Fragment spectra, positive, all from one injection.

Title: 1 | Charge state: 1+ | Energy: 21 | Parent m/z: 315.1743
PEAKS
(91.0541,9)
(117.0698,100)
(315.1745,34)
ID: Ion formula probably C23H23O+. RT = 272 s.
Fragment ions: 91.0541 C7H7+; 117.0698 C9H9+; 315.1745 precursor

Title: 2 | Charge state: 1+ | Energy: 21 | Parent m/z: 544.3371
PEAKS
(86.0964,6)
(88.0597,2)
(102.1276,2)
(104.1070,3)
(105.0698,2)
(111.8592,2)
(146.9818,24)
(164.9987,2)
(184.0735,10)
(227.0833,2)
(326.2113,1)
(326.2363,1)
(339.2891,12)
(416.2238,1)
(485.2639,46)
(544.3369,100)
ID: Composition C26H52NNaO7P+; not identified further. RT = 278 s.
Fragment ions: 86.0964 C5H12N+; 102.1276 C6H16N+; 104.1070 C5H14NO+; 105.0698 C8H9+; 146.9818 C2H5NaO4P+; 339.2891 C21H39O3+; 485.2639 C23H43NaO7P+; 544.3369 precursor

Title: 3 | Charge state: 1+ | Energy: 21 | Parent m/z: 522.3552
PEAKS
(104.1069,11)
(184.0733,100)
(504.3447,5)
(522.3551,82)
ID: Composition C26H53NO7P+; not identified further. RT = 281 s.
Fragment ions: 104.1069 C5H14NO+; 184.0733 C5H15NO4P+; 504.3447 C26H51NO6P+; 522.3551 precursor

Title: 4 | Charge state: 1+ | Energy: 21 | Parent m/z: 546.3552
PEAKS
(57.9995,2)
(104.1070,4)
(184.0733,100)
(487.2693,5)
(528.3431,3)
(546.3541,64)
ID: [M+H]+ of LPC 20:3, C28H52NO7P (rule-based lipid annotation). The chain is known only by its carbons and double bonds. RT = 282 s.
Fragment ions: 104.1070 C5H14NO+; 184.0733 C5H15NO4P+; 546.3541 precursor

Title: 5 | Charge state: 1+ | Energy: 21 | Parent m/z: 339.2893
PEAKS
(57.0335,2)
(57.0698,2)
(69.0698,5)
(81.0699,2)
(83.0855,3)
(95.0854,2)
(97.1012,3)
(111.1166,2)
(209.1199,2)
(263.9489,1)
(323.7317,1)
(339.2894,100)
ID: Composition C21H39O3+; not identified further. Possibly formed in the source. RT = 282 s.
Fragment ions: 57.0335 C3H5O+; 57.0698 C4H9+; 69.0698 C5H9+; 81.0699 C6H9+; 83.0855 C6H11+; 95.0854 C7H11+; 97.1012 C7H13+; 111.1166 C8H15+; 339.2894 precursor

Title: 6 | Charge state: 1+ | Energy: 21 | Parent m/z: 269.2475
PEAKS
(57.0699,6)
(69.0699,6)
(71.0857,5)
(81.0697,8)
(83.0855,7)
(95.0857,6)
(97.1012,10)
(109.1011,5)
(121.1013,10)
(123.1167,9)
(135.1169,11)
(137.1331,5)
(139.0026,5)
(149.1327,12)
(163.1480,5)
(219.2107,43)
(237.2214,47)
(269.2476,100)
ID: Composition C17H33O2+; not identified further. RT = 287 s.
Fragment ions: 57.0699 C4H9+; 69.0699 C5H9+; 71.0857 C5H11+; 81.0697 C6H9+; 83.0855 C6H11+; 95.0857 C7H11+; 97.1012 C7H13+; 109.1011 C8H13+; 121.1013 C9H13+; 123.1167 C9H15+; 135.1169 C10H15+; 137.1331 C10H17+; 219.2107 C16H27+; 237.2214 C16H29O+; 269.2476 precursor
Possible structures for C17H34O3 [M+H-H2O]+ (probability): methyl 7-hydroxyhexadecanoate, CCCCCCCCCC(O)CCCCCC(=O)OC, p=7%; methyl 10-hydroxyhexadecanoate, CCCCCCC(O)CCCCCCCCC(=O)OC, p=7%; methyl 8-hydroxyhexadecanoate, CCCCCCCCC(O)CCCCCCC(=O)OC, p=6%; methyl 6-hydroxyhexadecanoate, CCCCCCCCCCC(O)CCCCC(=O)OC, p=5%; methyl 9-hydroxyhexadecanoate, CCCCCCCC(O)CCCCCCCC(=O)OC, p=3%; not listed, p=72%

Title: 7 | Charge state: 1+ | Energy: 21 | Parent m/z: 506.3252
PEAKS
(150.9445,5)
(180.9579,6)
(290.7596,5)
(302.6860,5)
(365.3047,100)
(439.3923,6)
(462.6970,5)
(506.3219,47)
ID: Level 3: LPE 20:2 | C25H48NO7P | [M+H]+. RT = 288 s.
Fragment ions: 365.3047 C23H41O3+; 506.3219 precursor

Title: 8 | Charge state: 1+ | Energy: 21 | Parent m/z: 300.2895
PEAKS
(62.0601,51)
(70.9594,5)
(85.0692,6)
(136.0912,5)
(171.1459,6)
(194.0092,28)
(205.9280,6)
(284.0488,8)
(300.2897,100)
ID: Lipid: NAE 16:0 (C18H37NO2, [M+H]+). The spectrum gives chain length, not branching or attachment site. RT = 296 s.
Fragment ions: 62.0601 C2H8NO+; 300.2897 precursor

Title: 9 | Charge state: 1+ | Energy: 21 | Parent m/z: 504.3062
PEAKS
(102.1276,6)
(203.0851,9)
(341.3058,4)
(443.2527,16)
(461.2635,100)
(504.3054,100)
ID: Lipid LPE 18:0 (C23H48NO7P, [M+Na]+); chains and positions are not fixed. RT = 307 s.
Fragment ions: 102.1276 C6H16N+; 443.2527 C21H41NaO6P+; 461.2635 C21H43NaO7P+; 504.3054 precursor

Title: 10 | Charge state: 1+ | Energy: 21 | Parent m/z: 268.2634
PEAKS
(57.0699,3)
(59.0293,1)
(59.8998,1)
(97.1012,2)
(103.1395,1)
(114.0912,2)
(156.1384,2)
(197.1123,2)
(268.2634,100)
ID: Composition C17H34NO+; not identified further. RT = 310 s.
Fragment ions: 57.0699 C4H9+; 97.1012 C7H13+; 114.0912 C6H12NO+; 156.1384 C9H18NO+; 268.2634 precursor

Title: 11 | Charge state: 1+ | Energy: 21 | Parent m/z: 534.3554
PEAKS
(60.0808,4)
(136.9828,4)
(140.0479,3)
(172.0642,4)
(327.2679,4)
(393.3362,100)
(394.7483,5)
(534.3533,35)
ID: lysophosphatidylethanolamine; LPE 22:2; C27H52NO7P; [M+H]+. Double-bond position and branching are not determined. RT = 316 s.
Fragment ions: 393.3362 C25H45O3+; 534.3533 precursor

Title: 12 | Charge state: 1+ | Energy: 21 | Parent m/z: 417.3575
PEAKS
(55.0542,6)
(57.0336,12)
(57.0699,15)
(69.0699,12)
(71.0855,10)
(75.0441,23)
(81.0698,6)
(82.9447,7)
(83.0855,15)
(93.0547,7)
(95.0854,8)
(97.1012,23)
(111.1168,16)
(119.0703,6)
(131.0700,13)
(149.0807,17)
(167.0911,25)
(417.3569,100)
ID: Ion formula probably C24H49O5+. RT = 325 s.
Fragment ions: 55.0542 C4H7+; 57.0336 C3H5O+; 57.0699 C4H9+; 69.0699 C5H9+; 71.0855 C5H11+; 75.0441 C3H7O2+; 81.0698 C6H9+; 83.0855 C6H11+; 93.0547 C3H9O3+; 95.0854 C7H11+; 97.1012 C7H13+; 111.1168 C8H15+; 119.0703 C5H11O3+; 131.0700 C6H11O3+; 149.0807 C6H13O4+; 167.0911 C6H15O5+; 417.3569 precursor

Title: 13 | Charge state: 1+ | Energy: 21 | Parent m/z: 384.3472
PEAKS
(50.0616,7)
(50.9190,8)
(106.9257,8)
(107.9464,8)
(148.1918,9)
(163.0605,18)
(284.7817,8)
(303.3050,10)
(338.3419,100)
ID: Composition C23H46NO3+; not identified further. RT = 328 s.
Fragment ions: 303.3050 C22H39+; 338.3419 C22H44NO+

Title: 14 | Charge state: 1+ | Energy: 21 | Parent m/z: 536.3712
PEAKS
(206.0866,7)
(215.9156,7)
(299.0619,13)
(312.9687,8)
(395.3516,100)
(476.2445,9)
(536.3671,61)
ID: Lipid: LPE 22:1 (C27H54NO7P, [M+H]+). Double-bond position and branching are not determined. RT = 336 s.
Fragment ions: 395.3516 C25H47O3+; 536.3671 precursor

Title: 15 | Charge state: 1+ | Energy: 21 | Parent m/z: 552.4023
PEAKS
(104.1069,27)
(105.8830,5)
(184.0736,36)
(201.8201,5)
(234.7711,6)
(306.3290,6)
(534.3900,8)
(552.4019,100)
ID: Lipid: LPC 20:0 (C28H58NO7P, [M+H]+). Branching and the place of the chain on the backbone are not determined. RT = 339 s.
Fragment ions: 104.1069 C5H14NO+; 184.0736 C5H15NO4P+; 552.4019 precursor

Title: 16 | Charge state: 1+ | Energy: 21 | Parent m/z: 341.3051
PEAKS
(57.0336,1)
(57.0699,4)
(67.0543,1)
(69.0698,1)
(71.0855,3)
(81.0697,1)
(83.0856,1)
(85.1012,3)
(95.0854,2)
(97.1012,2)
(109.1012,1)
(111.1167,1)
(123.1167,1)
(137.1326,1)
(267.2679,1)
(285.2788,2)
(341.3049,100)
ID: Composition C21H41O3+; not identified further. RT = 339 s.
Fragment ions: 57.0336 C3H5O+; 57.0699 C4H9+; 67.0543 C5H7+; 69.0698 C5H9+; 71.0855 C5H11+; 81.0697 C6H9+; 83.0856 C6H11+; 85.1012 C6H13+; 95.0854 C7H11+; 97.1012 C7H13+; 109.1012 C8H13+; 111.1167 C8H15+; 123.1167 C9H15+; 137.1326 C10H17+; 267.2679 C18H35O+; 285.2788 C18H37O2+; 341.3049 precursor

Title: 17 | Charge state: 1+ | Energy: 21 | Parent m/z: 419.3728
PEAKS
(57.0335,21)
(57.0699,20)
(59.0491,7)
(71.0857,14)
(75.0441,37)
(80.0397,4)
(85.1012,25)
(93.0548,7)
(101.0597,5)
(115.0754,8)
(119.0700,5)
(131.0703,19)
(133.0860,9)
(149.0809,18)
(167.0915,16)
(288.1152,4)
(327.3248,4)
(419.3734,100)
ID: Composition C24H51O5+; not identified further. RT = 346 s.
Fragment ions: 57.0335 C3H5O+; 57.0699 C4H9+; 59.0491 C3H7O+; 71.0857 C5H11+; 75.0441 C3H7O2+; 85.1012 C6H13+; 93.0548 C3H9O3+; 101.0597 C5H9O2+; 115.0754 C6H11O2+; 119.0700 C5H11O3+; 131.0703 C6H11O3+; 149.0809 C6H13O4+; 167.0915 C6H15O5+; 327.3248 C21H43O2+; 419.3734 precursor

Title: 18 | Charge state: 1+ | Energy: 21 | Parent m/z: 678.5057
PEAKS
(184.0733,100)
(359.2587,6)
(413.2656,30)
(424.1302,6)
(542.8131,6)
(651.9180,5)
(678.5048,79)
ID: Lipid: PC 28:0 (C36H72NO8P, [M+H]+). Only the total of carbons and double bonds is known. RT = 353 s.
Fragment ions: 184.0733 C5H15NO4P+; 359.2587 C23H35O3+; 413.2656 C19H42O7P+; 678.5048 precursor

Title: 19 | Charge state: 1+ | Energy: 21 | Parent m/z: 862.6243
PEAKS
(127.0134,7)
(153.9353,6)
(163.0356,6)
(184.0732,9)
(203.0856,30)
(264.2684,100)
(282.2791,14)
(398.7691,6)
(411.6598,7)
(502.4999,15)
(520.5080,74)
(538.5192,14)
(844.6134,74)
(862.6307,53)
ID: Tentative: Hex2Cer 18:1;O2/16:0 (C46H87NO13, [M+H]+). Double-bond positions are not determined. RT = 360 s.
Fragment ions: 264.2684 C18H34N+; 282.2791 C18H36NO+; 520.5080 C34H66NO2+; 538.5192 C34H68NO3+; 844.6134 C46H86NO12+; 862.6307 precursor

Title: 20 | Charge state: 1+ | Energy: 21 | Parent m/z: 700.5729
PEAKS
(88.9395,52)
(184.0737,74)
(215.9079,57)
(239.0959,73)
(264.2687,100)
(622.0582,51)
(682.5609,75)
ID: Level 3: HexCer 18:1;O2/16:0 | C40H77NO8 | [M+H]+. RT = 362 s.
Fragment ions: 264.2687 C18H34N+; 682.5609 C40H76NO7+

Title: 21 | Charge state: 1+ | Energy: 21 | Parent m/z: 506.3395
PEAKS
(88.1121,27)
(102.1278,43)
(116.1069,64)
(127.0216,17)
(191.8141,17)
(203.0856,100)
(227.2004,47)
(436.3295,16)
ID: Composition C29H49NO4P+; not identified further. This ion alone may not settle the call. RT = 364 s.
Fragment ions: 203.0856 C16H11+

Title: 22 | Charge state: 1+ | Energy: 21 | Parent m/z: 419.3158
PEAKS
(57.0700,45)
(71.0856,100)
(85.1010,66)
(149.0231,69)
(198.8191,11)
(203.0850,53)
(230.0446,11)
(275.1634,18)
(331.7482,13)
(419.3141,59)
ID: Composition C26H43O4+; not identified further. Likely class: Benzene and substituted derivatives. RT = 367 s.
Fragment ions: 57.0700 C4H9+; 71.0856 C5H11+; 85.1010 C6H13+; 149.0231 C8H5O3+; 275.1634 C17H23O3+; 419.3141 precursor

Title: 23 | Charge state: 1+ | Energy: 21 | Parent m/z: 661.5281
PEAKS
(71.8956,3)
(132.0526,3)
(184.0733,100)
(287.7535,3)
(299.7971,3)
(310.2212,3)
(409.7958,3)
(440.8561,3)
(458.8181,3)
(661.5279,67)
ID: [M+H]+ of SM 31:1;O2, C36H73N2O6P (rule-based lipid annotation). RT = 372 s.
Fragment ions: 184.0733 C5H15NO4P+; 661.5279 precursor

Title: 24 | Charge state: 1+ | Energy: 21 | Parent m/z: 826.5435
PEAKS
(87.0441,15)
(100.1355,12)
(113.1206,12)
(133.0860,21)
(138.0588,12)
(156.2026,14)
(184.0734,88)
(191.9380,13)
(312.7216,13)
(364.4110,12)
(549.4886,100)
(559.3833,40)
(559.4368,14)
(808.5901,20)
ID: Composition C41H81NO13P+; not identified further. Likely class: Glycerophospholipids. RT = 375 s.
Fragment ions: 87.0441 C4H7O2+; 133.0860 C6H13O3+; 184.0734 C5H15NO4P+; 549.4886 C35H65O4+; 559.3833 C30H55O9+

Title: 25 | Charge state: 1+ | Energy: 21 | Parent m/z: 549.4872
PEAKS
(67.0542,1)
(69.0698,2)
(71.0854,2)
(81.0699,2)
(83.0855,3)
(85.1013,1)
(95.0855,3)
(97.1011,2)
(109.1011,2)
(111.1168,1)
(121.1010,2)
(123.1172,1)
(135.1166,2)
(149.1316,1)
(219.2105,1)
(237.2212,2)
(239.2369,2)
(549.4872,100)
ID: Composition C35H65O4+; not identified further. RT = 376 s.
Fragment ions: 67.0542 C5H7+; 69.0698 C5H9+; 71.0854 C5H11+; 81.0699 C6H9+; 83.0855 C6H11+; 85.1013 C6H13+; 95.0855 C7H11+; 97.1011 C7H13+; 109.1011 C8H13+; 111.1168 C8H15+; 121.1010 C9H13+; 123.1172 C9H15+; 135.1166 C10H15+; 149.1316 C11H17+; 219.2105 C16H27+; 237.2212 C16H29O+; 239.2369 C16H31O+; 549.4872 precursor

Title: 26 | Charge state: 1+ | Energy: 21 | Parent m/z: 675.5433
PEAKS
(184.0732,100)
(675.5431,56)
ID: Lipid SM 32:1;O2 (C37H75N2O6P, [M+H]+); chains and positions are not fixed. RT = 380 s.
Fragment ions: 184.0732 C5H15NO4P+; 675.5431 precursor

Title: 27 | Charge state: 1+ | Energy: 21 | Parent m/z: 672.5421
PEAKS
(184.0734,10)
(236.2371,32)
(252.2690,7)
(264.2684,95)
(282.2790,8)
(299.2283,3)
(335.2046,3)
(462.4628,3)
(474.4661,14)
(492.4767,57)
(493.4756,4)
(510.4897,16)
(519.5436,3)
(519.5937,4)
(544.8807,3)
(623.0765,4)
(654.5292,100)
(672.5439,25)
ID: hexosylceramide; HexCer 32:1;O2; C38H73NO8; [M+H]+. Only the total of carbons and double bonds is known. RT = 382 s.
Fragment ions: 236.2371 C16H30N+; 252.2690 C17H34N+; 264.2684 C18H34N+; 282.2790 C18H36NO+; 474.4661 C32H60NO+; 492.4767 C32H62NO2+; 654.5292 C38H72NO7+; 672.5439 precursor

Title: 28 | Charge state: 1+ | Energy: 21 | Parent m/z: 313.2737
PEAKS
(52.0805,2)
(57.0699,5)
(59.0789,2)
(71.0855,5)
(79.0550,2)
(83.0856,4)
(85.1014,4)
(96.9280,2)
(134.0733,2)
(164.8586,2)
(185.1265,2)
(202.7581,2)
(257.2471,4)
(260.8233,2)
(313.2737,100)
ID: Composition C19H37O3+; not identified further. RT = 384 s.
Fragment ions: 57.0699 C4H9+; 71.0855 C5H11+; 79.0550 C6H7+; 83.0856 C6H11+; 85.1014 C6H13+; 257.2471 C16H33O2+; 313.2737 precursor

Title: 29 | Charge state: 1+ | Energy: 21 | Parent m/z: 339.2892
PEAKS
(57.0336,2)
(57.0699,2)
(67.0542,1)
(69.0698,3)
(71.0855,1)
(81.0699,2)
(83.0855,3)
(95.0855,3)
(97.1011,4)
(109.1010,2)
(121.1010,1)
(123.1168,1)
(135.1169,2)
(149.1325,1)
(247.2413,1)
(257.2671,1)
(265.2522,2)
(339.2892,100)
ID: Composition C21H39O3+; not identified further. Possibly formed in the source. RT = 387 s.
Fragment ions: 57.0336 C3H5O+; 57.0699 C4H9+; 67.0542 C5H7+; 69.0698 C5H9+; 71.0855 C5H11+; 81.0699 C6H9+; 83.0855 C6H11+; 95.0855 C7H11+; 97.1011 C7H13+; 109.1010 C8H13+; 121.1010 C9H13+; 123.1168 C9H15+; 135.1169 C10H15+; 149.1325 C11H17+; 247.2413 C18H31+; 265.2522 C18H33O+; 339.2892 precursor

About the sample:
Source: Homo sapiens; human cytomegalovirus
Acquired on: Thermo Orbitrap Exploris 240
Run details: material: cultured primary fibroblast cells; time: 72 hours post infection; treatment: HCMV infection with vehicle (water); strain: primary human foreskin fibroblasts (HFF); method: positive mode, reversed phase C18; chromatography: Reversed phase; Phenomenex Kinetex C18 (100 x 2.1mm,2.6um)
Study: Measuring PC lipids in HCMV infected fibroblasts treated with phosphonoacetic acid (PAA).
